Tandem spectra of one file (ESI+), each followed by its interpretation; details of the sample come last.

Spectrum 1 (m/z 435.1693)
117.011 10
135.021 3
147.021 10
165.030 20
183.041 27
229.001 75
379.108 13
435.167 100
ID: C19H33O7P2+; most likely C19H32O7P2 as [M+H]+. No structure assigned. Class: Benzene and substituted derivatives. RT = 115 s.
Annotated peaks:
m/z 135.021 C4H8O3P+
m/z 147.021 C5H8O3P+
m/z 165.030 C5H10O4P+
m/z 229.001 C5H11O6P2+
m/z 379.108 C15H25O7P2+ (loss of C4H8)
m/z 435.167 C19H33O7P2+ precursor
Chance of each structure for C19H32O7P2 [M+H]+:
CC(C)(C)c1ccc(OP2OCC(CO)(COP(O)O)CO2)c(C(C)(C)C)c1 (in silico), p=0.20
something else, p=0.80

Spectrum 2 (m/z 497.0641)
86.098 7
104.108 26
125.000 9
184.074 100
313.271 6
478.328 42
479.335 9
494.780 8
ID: No annotation. RT = 98 s

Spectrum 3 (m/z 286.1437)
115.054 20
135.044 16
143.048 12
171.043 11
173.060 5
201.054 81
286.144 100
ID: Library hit: Piperine; C17H19NO3; [M+H]+; O=C(C=CC=Cc1ccc2c(c1)OCO2)N1CCCCC1. (Alkaloids and derivatives). RT = 38 s.
Annotated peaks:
m/z 115.054 C9H7+
m/z 135.044 C8H7O2+
m/z 143.048 C10H7O+
m/z 171.043 C11H7O2+
m/z 173.060 C11H9O2+ (piece *C=CC=Cc1ccc2c(c1)OCO2)
m/z 201.054 C12H9O3+ (piece *C(=O)C=CC=Cc1ccc2c(c1)OCO2)
m/z 286.144 C17H20NO3+ precursor

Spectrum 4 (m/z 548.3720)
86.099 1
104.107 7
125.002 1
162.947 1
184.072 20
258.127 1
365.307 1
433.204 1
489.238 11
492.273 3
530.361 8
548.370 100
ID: Fragments are those of a lysophosphatidylcholine. Mass fits LPC 20:2, C28H54NO7P, as [M+H]+. RT = 116 s.
Annotated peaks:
m/z 104.107 C5H14NO+
m/z 184.072 C5H15NO4P+
m/z 530.361 C28H53NO6P+ (loss of H2O)
m/z 548.370 C28H55NO7P+ precursor

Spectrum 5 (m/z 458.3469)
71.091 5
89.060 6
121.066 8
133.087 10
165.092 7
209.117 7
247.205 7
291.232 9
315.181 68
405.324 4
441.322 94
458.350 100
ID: C25H48NO6+; most likely C25H44O6 as [M+NH4]+. No structure assigned. Class: Benzene and substituted derivatives. RT = 92 s.
Annotated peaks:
m/z 209.117 C12H17O3+
m/z 247.205 C17H27O+
m/z 315.181 C16H27O6+
m/z 441.322 C25H45O6+ (loss of NH3)
m/z 458.350 C25H48NO6+ precursor
Chance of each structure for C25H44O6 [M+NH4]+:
CCCCCCC(C)(C)c1ccc(OCCOCCOCCOCCOCCO)cc1, p=0.50
CCCCCCCCCc1ccc(OCCOCCOCCOCCOCCO)cc1, p=0.06
CCC(C)CCC(CC)c1ccc(OCCOCCOCCOCCOCCO)cc1, p=0.04
CCCCCC(C)(CC)c1ccc(OCCOCCOCCOCCOCCO)cc1, p=0.04
something else, p=0.36

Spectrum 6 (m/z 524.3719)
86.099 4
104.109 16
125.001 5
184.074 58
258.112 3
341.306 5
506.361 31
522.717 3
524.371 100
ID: Lipid LPC 18:0 (C26H54NO7P, [M+H]+), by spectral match. RT = 139 s.
Annotated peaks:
m/z 184.074 C5H15NO4P+
m/z 341.306 C21H41O3+
m/z 506.361 C26H53NO6P+ (loss of H2O)
m/z 524.371 C26H55NO7P+ precursor

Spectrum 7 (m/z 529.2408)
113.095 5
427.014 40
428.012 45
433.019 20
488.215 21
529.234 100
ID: No annotation. RT = 132 s

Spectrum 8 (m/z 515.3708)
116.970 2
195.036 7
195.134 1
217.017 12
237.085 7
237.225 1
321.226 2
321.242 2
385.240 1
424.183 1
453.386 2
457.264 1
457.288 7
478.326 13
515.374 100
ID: No confident match or formula. RT = 69 s

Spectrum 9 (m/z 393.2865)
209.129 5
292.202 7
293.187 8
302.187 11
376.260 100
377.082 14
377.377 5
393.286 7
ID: Ion formula C21H37N4O3+; adduct and structure open. Class: Benzene and substituted derivatives. RT = 34 s.
Annotated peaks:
m/z 209.129 C11H17N2O2+
m/z 292.202 C16H26N3O2+
m/z 293.187 C16H25N2O3+
m/z 302.187 C19H26O3+•
m/z 376.260 C21H34N3O3+ (loss of NH3)
m/z 393.286 C21H37N4O3+ precursor

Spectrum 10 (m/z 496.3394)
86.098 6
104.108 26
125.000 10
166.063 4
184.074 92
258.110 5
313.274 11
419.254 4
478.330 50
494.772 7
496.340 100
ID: LPC 16:0, C24H50NO7P, [M+H]+; lysophosphatidylcholine by its class-specific fragments. Branching and the place of the chain on the backbone are not determined. RT = 94 s.
Annotated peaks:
m/z 125.000 C2H6O4P+
m/z 166.063 C5H13NO3P+
m/z 184.074 C5H15NO4P+
m/z 258.110 C8H21NO6P+
m/z 313.274 C19H37O3+
m/z 419.254 C21H40O6P+ (loss of C3H11NO)
m/z 478.330 C24H49NO6P+ (loss of H2O)
m/z 496.340 C24H51NO7P+ precursor

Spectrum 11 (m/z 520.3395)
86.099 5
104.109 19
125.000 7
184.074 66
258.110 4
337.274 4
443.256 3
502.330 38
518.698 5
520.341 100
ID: C26H50NO7P, seen as [M+H]+: LPC 18:2. Belongs to lysophosphatidylcholine. RT = 80 s.
Annotated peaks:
m/z 125.000 C2H6O4P+
m/z 184.074 C5H15NO4P+
m/z 258.110 C8H21NO6P+
m/z 337.274 C21H37O3+
m/z 443.256 C23H40O6P+ (loss of C3H11NO)
m/z 502.330 C26H49NO6P+ (loss of H2O)
m/z 520.341 C26H51NO7P+ precursor

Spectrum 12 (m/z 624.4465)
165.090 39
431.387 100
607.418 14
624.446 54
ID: C35H62NO8+; most likely C35H58O8 as [M+NH4]+. No structure assigned. Class: Prenol lipids. RT = 188 s.
Annotated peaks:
m/z 165.090 C10H13O2+
m/z 431.387 C29H51O2+
m/z 607.418 C35H59O8+ (loss of NH3)
m/z 624.446 C35H62NO8+ precursor
Chance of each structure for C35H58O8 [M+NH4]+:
Cc1c(C)c2c(c(C)c1OC1OC(C(=O)O)C(O)C(O)C1O)CCC(C)(CCCC(C)CCCC(C)CCCC(C)C)O2 (in silico), p=0.23
something else, p=0.77

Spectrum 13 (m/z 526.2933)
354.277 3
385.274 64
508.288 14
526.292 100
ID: Level 3: LPE 22:6 | C27H44NO7P | [M+H]+. RT = 74 s.
Annotated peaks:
m/z 385.274 C25H37O3+
m/z 526.292 C27H45NO7P+ precursor

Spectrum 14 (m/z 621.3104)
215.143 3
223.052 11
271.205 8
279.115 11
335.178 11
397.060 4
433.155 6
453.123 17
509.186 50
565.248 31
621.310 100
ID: C33H51O7P2+; most likely C33H50O7P2 as [M+H]+. No structure assigned. Class: Benzene and substituted derivatives. RT = 277 s.
Annotated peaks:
m/z 215.143 C15H19O+
m/z 223.052 C11H12O3P+
m/z 271.205 C19H27O+
m/z 279.115 C15H20O3P+
m/z 397.060 C17H19O7P2+
m/z 433.155 C19H31O7P2+
m/z 453.123 C21H27O7P2+
m/z 509.186 C25H35O7P2+
m/z 565.248 C29H43O7P2+ (loss of C4H8)
m/z 621.310 C33H51O7P2+ precursor
Chance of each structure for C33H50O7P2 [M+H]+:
CC(C)(C)c1ccc(OP2OCC3(CO2)COP(=O)(Oc2ccc(C(C)(C)C)cc2C(C)(C)C)OC3)c(C(C)(C)C)c1, p=0.30
CC(C)(C)c1ccc(OP2(=O)OCC3(CO2)COP(=O)(c2ccc(C(C)(C)C)cc2C(C)(C)C)OC3)c(C(C)(C)C)c1 (in silico), p=0.04
something else, p=0.66

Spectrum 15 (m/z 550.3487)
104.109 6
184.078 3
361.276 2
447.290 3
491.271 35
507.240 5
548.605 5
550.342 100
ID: Unknown. RT = 78 s

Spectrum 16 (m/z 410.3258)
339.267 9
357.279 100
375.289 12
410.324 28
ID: [M+NH4]+ of C24H40O4: ChenoDeoxyCholic acid, CC(CCC(=O)O)C1CCC2C3C(O)CC4CC(O)CCC4(C)C3CCC12C, or an isomer much like it. Class: Steroids and steroid derivatives. RT = 38 s.
Annotated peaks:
m/z 339.267 C24H35O+ (loss of H9NO3)
m/z 357.279 C24H37O2+ (loss of 2 H2O + NH3)
m/z 375.289 C24H39O3+ (loss of H2O + NH3)
m/z 410.324 C24H44NO4+ precursor
Chance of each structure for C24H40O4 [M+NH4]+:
Deoxycholic acid, CC(CCC(=O)O)C1CCC2C3CCC4CC(O)CCC4(C)C3CC(O)C12C, p=0.30
ChenoDeoxyCholic acid, CC(CCC(=O)O)C1CCC2C3C(O)CC4CC(O)CCC4(C)C3CCC12C, p=0.11
Hyodeoxycholic acid, CC(CCC(=O)O)C1CCC2C3CC(O)C4CC(O)CCC4(C)C3CCC12C, p=0.09
11beta,12beta-Dihydroxy-5beta-cholan-24-oic Acid, CC(CCC(=O)O)C1CCC2C3CCC4CCCCC4(C)C3C(O)C(O)C12C, p=0.05
CC(CCC(=O)O)C1CCC2C3CCC4CC(O)CCC4(C)C3C(O)CC12C, p=0.05
something else, p=0.40

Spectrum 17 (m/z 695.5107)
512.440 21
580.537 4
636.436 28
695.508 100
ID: Lipid SM 32:2;O2 (C37H73N2O6P, [M+Na]+); chains and positions are not fixed. RT = 268 s.
Annotated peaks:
m/z 636.436 C34H64NNaO6P+ (loss of C3H9N)
m/z 695.508 C37H73N2NaO6P+ precursor

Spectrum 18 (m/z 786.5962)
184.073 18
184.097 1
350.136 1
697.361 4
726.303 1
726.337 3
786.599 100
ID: Lipid: PC 36:2 (C44H84NO8P, [M+H]+). RT = 212 s.
Annotated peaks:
m/z 184.073 C5H15NO4P+
m/z 184.097 C9H14NO3+
m/z 350.136 C14H25NO7P+
m/z 786.599 C44H85NO8P+ precursor

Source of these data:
Study organism: Homo sapiens/Rattus norvegicus
Method: QTOF positive mode
Data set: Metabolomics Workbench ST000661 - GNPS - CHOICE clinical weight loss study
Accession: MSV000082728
